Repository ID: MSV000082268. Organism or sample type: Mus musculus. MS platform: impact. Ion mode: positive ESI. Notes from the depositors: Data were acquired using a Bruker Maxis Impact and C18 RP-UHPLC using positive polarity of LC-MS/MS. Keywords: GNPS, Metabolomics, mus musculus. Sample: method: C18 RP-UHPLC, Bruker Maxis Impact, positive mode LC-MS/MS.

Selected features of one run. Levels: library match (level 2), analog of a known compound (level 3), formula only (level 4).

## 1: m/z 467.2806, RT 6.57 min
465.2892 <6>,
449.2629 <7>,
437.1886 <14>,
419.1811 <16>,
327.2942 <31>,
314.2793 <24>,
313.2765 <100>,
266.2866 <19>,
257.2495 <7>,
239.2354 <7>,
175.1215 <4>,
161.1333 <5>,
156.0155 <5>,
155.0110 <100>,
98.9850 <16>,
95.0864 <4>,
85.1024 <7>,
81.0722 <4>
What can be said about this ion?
Ion formula C22H44O8P+; adduct and structure open. Likely class: Glycerophospholipids. (p = 0.95).
Annotated peaks: 313.2765 C19H37O3+ (loss of C3H7O5P); 257.2495 C16H33O2+; 239.2354 C16H31O+; 161.1333 C12H17+; 155.0110 C3H8O5P+; 98.9850 H4O4P+; 85.1024 C6H13+

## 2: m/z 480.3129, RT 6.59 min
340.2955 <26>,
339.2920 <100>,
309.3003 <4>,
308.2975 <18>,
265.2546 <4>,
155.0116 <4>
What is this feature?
lysophosphatidylethanolamine; LPE 18:1; C23H46NO7P; [M+H]+.
Annotated peaks: 339.2920 C21H39O3+ (loss of C2H8NO4P); 308.2975 C20H38NO+ (loss of C3H9O6P)

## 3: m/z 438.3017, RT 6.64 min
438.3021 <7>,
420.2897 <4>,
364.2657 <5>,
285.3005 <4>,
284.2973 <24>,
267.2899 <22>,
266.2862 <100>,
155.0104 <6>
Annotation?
Level 3: C21H44NO6P | [M+H]+ | LPE O-16:1 or isomer. Double-bond position and branching are not determined. (ether lysophosphatidylethanolamine).
Annotated peaks: 438.3021 C21H45NO6P+ precursor; 284.2973 C18H38NO+ (loss of C3H7O5P); 266.2862 C18H36N+ (loss of C3H9O6P); 155.0104 C3H8O5P+

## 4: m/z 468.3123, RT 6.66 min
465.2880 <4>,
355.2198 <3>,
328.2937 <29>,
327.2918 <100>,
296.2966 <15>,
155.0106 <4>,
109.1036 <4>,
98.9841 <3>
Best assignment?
LPE 17:0, C22H46NO7P, [M+H]+; lysophosphatidylethanolamine by its class-specific fragments.
Annotated peaks: 327.2918 C20H39O3+ (loss of C2H8NO4P); 296.2966 C19H38NO+ (loss of C3H9O6P); 155.0106 C3H8O5P+

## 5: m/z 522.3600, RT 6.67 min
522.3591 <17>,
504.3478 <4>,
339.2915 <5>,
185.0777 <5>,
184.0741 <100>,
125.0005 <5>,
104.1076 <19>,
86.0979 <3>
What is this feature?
Level 3: LPC 18:1 | C26H52NO7P | [M+H]+.
Annotated peaks: 522.3591 C26H53NO7P+ precursor; 504.3478 C26H51NO6P+ (loss of H2O); 339.2915 C21H39O3+ (loss of C5H14NO4P); 184.0741 C5H15NO4P+; 125.0005 C2H6O4P+; 104.1076 C5H14NO+

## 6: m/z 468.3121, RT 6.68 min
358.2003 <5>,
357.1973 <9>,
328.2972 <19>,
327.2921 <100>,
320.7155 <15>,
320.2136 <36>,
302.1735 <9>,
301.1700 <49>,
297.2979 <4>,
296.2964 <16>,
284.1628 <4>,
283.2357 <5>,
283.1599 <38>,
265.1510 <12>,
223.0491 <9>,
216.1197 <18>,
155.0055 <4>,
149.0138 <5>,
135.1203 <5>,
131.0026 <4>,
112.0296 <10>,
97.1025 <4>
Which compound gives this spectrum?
Level 3: LPE 17:0 | C22H46NO7P | [M+H]+.
Annotated peaks: 358.2003 C14H33NO7P+ (loss of C8H14); 327.2921 C20H39O3+ (loss of C2H8NO4P); 296.2964 C19H38NO+ (loss of C3H9O6P); 97.1025 C7H13+

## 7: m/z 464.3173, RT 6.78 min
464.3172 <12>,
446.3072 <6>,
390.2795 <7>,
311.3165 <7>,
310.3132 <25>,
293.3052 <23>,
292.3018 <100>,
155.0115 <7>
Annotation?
C23H47NO6P+; most likely C23H46NO6P as [M+H]+. No structure assigned. Likely class: Glycerophospholipids. (p = 0.99).
Annotated peaks: 464.3172 C23H47NO6P+ precursor; 446.3072 C23H45NO5P+ (loss of H2O); 390.2795 C20H41NO4P+ (loss of C3H6O2); 310.3132 C20H40NO+ (loss of C3H7O5P); 292.3018 C20H38N+ (loss of C3H9O6P); 155.0115 C3H8O5P+
Possible structures for C23H46NO6P [M+H]+ (probability): CCCCCC=CCC=CCCCCCCCCNCCOP(=O)(O)OCC(O)CO (in silico) 14%; other 86%

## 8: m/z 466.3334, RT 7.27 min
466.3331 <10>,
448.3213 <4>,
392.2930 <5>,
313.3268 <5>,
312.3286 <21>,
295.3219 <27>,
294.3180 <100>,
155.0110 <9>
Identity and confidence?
C23H49NO6P+; most likely C23H48NO6P as [M+H]+. No structure assigned. Likely class: Glycerophospholipids. (p = 0.98).
Annotated peaks: 466.3331 C23H49NO6P+ precursor; 392.2930 C20H43NO4P+ (loss of C3H6O2); 312.3286 C20H42NO+ (loss of C3H7O5P); 294.3180 C20H40N+ (loss of C3H9O6P); 155.0110 C3H8O5P+
Possible structures for C23H48NO6P [M+H]+ (probability): CCCCCCCCC=CCCCCCCCCNCCOP(=O)(O)OCC(O)CO (in silico) 9%; other 91%

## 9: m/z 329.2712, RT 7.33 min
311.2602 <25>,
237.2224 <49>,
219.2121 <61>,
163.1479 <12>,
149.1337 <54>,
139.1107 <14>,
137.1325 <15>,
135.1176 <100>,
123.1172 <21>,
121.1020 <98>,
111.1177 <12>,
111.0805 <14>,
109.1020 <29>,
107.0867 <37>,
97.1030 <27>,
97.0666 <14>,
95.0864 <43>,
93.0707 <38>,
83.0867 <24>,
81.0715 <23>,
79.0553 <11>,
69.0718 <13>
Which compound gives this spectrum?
C19H37O4+; most likely C19H36O4 as [M+H]+. No structure assigned. Likely class: Glycerolipids. (p = 0.99).
Annotated peaks: 311.2602 C19H35O3+ (loss of H2O); 237.2224 C16H29O+ (loss of C3H8O3); 219.2121 C16H27+ (loss of C3H10O4); 163.1479 C12H19+ (loss of C7H18O4); 149.1337 C11H17+ (loss of C8H20O4); 139.1107 C9H15O+ (loss of C10H22O3); 137.1325 C10H17+ (loss of C9H20O4); 135.1176 C10H15+ (loss of C9H22O4); 123.1172 C9H15+; 121.1020 C9H13+; 111.1177 C8H15+; 111.0805 C7H11O+; 109.1020 C8H13+; 107.0867 C8H11+; 95.0864 C7H11+; 93.0707 C7H9+; 83.0867 C6H11+; 81.0715 C6H9+; 79.0553 C6H7+

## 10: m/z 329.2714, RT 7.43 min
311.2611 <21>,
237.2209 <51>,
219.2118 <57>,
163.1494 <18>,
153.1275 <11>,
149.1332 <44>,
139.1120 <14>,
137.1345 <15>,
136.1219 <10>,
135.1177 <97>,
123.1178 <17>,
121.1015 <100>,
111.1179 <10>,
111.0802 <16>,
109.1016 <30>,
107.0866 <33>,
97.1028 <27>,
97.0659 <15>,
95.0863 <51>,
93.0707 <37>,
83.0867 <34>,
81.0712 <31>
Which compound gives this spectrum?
C19H37O4+; most likely C19H36O4 as [M+H]+. No structure assigned. Likely class: Glycerolipids. (p = 0.99).
Annotated peaks: 311.2611 C19H35O3+ (loss of H2O); 237.2209 C16H29O+ (loss of C3H8O3); 219.2118 C16H27+ (loss of C3H10O4); 163.1494 C12H19+ (loss of C7H18O4); 153.1275 C10H17O+ (loss of C9H20O3); 149.1332 C11H17+ (loss of C8H20O4); 139.1120 C9H15O+ (loss of C10H22O3); 135.1177 C10H15+ (loss of C9H22O4); 123.1178 C9H15+; 121.1015 C9H13+; 111.1179 C8H15+; 111.0802 C7H11O+; 109.1016 C8H13+; 107.0866 C8H11+; 97.1028 C7H13+; 97.0659 C6H9O+; 95.0863 C7H11+; 93.0707 C7H9+; 83.0867 C6H11+; 81.0712 C6H9+

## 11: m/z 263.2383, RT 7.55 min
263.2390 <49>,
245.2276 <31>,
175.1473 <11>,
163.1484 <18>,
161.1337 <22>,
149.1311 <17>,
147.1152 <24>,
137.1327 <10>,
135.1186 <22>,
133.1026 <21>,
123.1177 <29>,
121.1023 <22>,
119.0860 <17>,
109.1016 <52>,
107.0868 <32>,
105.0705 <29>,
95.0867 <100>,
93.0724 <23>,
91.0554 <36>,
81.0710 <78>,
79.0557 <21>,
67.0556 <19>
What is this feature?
Ion formula probably C18H31O+. (p = 0.80).
Annotated peaks: 263.2390 C18H31O+ precursor; 245.2276 C18H29+ (loss of H2O); 175.1473 C13H19+ (loss of C5H12O); 163.1484 C12H19+ (loss of C6H12O); 161.1337 C12H17+ (loss of C6H14O); 137.1327 C10H17+ (loss of C8H14O); 135.1186 C10H15+ (loss of C8H16O); 133.1026 C10H13+ (loss of C8H18O); 123.1177 C9H15+ (loss of C9H16O); 121.1023 C9H13+ (loss of C9H18O); 119.0860 C9H11+ (loss of C9H20O); 109.1016 C8H13+ (loss of C10H18O); 107.0868 C8H11+ (loss of C10H20O); 105.0705 C8H9+ (loss of C10H22O); 95.0867 C7H11+ (loss of C11H20O); 91.0554 C7H7+ (loss of C11H24O); 81.0710 C6H9+ (loss of C12H22O); 79.0557 C6H7+ (loss of C12H24O); 67.0556 C5H7+ (loss of C13H24O)

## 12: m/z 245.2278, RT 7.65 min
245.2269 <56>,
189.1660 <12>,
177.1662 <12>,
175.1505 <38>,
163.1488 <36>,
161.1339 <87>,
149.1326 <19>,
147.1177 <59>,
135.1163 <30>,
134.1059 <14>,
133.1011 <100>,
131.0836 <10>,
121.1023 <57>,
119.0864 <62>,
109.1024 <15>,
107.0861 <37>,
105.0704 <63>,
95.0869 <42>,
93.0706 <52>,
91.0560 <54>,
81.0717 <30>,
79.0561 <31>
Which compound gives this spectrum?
Ion formula C18H29+; adduct and structure open. (p = 1.00).
Annotated peaks: 245.2269 C18H29+ precursor; 189.1660 C14H21+ (loss of C4H8); 163.1488 C12H19+ (loss of C6H10); 161.1339 C12H17+ (loss of C6H12); 149.1326 C11H17+ (loss of C7H12); 147.1177 C11H15+ (loss of C7H14); 135.1163 C10H15+ (loss of C8H14); 133.1011 C10H13+ (loss of C8H16); 121.1023 C9H13+ (loss of C9H16); 119.0864 C9H11+ (loss of C9H18); 109.1024 C8H13+ (loss of C10H16); 107.0861 C8H11+ (loss of C10H18); 105.0704 C8H9+ (loss of C10H20); 95.0869 C7H11+ (loss of C11H18); 93.0706 C7H9+ (loss of C11H20)

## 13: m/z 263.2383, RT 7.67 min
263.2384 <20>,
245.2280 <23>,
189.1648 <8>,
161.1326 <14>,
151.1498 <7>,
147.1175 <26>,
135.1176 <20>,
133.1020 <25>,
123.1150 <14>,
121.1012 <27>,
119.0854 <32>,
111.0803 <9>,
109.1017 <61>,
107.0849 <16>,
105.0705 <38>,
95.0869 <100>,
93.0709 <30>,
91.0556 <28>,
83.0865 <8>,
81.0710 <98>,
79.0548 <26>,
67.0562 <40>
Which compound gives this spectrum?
Ion formula C18H31O+; adduct and structure open. Likely class: Fatty Acyls. (p = 1.00).
Annotated peaks: 263.2384 C18H31O+ precursor; 245.2280 C18H29+ (loss of H2O); 189.1648 C14H21+ (loss of C4H10O); 161.1326 C12H17+ (loss of C6H14O); 151.1498 C11H19+ (loss of C7H12O); 147.1175 C11H15+ (loss of C7H16O); 135.1176 C10H15+ (loss of C8H16O); 133.1020 C10H13+ (loss of C8H18O); 121.1012 C9H13+ (loss of C9H18O); 119.0854 C9H11+ (loss of C9H20O); 111.0803 C7H11O+ (loss of C11H20); 109.1017 C8H13+ (loss of C10H18O); 107.0849 C8H11+ (loss of C10H20O); 105.0705 C8H9+ (loss of C10H22O); 95.0869 C7H11+ (loss of C11H20O); 93.0709 C7H9+ (loss of C11H22O); 91.0556 C7H7+ (loss of C11H24O); 83.0865 C6H11+ (loss of C12H20O); 81.0710 C6H9+ (loss of C12H22O); 79.0548 C6H7+ (loss of C12H24O)

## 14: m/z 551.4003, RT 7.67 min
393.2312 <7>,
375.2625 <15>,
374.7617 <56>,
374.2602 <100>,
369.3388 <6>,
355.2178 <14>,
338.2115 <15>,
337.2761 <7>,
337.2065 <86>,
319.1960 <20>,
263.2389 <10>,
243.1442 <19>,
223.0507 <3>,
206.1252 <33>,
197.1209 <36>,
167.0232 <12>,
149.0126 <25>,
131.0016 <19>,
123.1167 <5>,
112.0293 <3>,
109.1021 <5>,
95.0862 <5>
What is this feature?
No annotation.

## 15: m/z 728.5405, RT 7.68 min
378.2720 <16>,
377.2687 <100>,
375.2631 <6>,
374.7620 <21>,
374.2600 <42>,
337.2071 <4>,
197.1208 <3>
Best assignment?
Not annotated.

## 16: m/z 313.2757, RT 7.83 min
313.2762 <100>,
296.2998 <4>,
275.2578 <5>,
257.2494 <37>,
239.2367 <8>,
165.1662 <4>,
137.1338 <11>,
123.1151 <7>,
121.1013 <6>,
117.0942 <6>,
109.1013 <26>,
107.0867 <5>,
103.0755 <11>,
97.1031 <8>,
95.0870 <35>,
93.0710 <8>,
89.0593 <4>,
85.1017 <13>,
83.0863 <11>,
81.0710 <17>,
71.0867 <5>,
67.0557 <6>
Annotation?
Ion formula C19H37O3+; adduct and structure open. (p = 1.00).
Annotated peaks: 313.2762 C19H37O3+ precursor; 275.2578 C16H35O3+ (loss of C3H2); 257.2494 C16H33O2+ (loss of C3H4O); 239.2367 C16H31O+ (loss of C3H6O2); 137.1338 C10H17+ (loss of C9H20O3); 121.1013 C9H13+ (loss of C10H24O3); 109.1013 C8H13+; 107.0867 C8H11+; 103.0755 C5H11O2+; 95.0870 C7H11+; 93.0710 C7H9+; 85.1017 C6H13+; 83.0863 C6H11+; 81.0710 C6H9+; 71.0867 C5H11+; 67.0557 C5H7+

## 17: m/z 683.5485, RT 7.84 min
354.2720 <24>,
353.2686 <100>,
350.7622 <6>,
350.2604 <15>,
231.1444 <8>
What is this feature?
Ion formula C38H76NaO8+; adduct and structure open. (p = 0.99)

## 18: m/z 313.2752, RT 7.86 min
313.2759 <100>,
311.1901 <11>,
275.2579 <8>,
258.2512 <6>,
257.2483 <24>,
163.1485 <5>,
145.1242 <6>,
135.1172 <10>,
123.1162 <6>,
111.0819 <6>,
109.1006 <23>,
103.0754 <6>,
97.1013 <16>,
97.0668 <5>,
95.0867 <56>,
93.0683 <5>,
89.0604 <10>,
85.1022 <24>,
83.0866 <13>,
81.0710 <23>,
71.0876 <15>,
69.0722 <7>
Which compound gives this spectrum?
Ion formula C19H37O3+; adduct and structure open. Likely class: Glycerolipids. (p = 1.00).
Annotated peaks: 313.2759 C19H37O3+ precursor; 275.2579 C16H35O3+ (loss of C3H2); 257.2483 C16H33O2+ (loss of C3H4O); 163.1485 C12H19+ (loss of C7H18O3); 135.1172 C10H15+ (loss of C9H22O3); 123.1162 C9H15+ (loss of C10H22O3); 111.0819 C7H11O+; 109.1006 C8H13+; 103.0754 C5H11O2+; 97.1013 C7H13+; 95.0867 C7H11+; 85.1022 C6H13+; 83.0866 C6H11+; 81.0710 C6H9+

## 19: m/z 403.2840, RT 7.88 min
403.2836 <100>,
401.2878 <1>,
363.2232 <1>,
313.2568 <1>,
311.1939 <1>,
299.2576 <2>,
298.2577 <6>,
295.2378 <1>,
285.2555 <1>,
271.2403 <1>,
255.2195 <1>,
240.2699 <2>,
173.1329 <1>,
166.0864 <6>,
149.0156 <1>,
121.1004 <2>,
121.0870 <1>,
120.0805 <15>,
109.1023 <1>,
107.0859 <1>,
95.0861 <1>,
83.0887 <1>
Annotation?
Unknown.

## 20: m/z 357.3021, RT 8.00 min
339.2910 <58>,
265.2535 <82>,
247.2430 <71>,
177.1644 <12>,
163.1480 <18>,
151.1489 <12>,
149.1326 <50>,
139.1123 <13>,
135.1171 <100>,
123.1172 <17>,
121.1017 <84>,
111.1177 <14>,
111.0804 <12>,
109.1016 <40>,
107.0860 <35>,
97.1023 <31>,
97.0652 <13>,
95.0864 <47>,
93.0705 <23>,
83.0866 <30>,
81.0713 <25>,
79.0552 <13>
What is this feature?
MG 18:1, C21H40O4, [M+H]+ (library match). Compound class: monoacylglycerol.
Annotated peaks: 339.2910 C21H39O3+ (loss of H2O); 265.2535 C18H33O+ (loss of C3H8O3); 247.2430 C18H31+ (loss of C3H10O4); 177.1644 C13H21+ (loss of C8H20O4); 163.1480 C12H19+ (loss of C9H22O4); 151.1489 C11H19+; 149.1326 C11H17+; 139.1123 C9H15O+; 135.1171 C10H15+; 123.1172 C9H15+; 121.1017 C9H13+; 111.1177 C8H15+; 111.0804 C7H11O+; 109.1016 C8H13+; 107.0860 C8H11+; 97.1023 C7H13+; 97.0652 C6H9O+; 95.0864 C7H11+; 93.0705 C7H9+; 83.0866 C6H11+; 81.0713 C6H9+
